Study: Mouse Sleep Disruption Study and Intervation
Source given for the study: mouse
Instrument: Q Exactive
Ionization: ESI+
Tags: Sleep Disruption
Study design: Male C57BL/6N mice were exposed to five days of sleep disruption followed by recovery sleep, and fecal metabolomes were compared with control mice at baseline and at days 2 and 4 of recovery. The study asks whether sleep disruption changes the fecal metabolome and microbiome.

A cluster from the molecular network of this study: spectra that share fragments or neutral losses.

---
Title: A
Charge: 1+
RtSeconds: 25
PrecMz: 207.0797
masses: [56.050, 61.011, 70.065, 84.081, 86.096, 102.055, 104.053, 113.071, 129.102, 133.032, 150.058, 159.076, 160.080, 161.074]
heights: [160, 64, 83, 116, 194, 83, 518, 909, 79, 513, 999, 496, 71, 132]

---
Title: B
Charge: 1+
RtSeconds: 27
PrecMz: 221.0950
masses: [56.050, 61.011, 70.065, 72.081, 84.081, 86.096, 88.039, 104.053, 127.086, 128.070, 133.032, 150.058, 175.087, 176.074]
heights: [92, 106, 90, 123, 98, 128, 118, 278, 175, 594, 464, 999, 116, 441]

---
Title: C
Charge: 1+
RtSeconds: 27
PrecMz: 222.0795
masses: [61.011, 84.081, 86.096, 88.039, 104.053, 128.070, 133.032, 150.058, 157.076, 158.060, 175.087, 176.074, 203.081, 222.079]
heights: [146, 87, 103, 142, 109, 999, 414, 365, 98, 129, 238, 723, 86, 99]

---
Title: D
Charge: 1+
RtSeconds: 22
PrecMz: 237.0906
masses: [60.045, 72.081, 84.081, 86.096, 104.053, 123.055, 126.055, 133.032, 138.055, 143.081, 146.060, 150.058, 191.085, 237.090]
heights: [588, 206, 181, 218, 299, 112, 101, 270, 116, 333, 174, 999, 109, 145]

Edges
A to D: +30.011, +CH2O
A to B: +14.015, +CH2
B to C: +0.985, +O -HN

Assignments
A: Fragment formulas: 150.058 C5H12NO2S+, 133.032 C5H9O2S+, 113.071 C5H9N2O+, 104.053 C4H10NS+. [M+H]+, C7H14N2O3S, CSCCC(NC(=O)CN)C(=O)O, Glycyl-dl-methionine [level 2]
D: Composition C8H17N2O4S+; not identified further. Class: Carboxylic acids and derivatives.
B: Assigned ions: 176.074 C7H14NO2S+, 150.058 C5H12NO2S+, 133.032 C5H9O2S+, 128.070 C6H10NO2+, 127.086 C6H11N2O+, 104.053 C4H10NS+. Likely formula C8H16N2O3S ([M+H]+, ion C8H17N2O3S+). (p = 0.94)
C: Likely formula C8H15NO4S ([M+H]+, ion C8H16NO4S+).
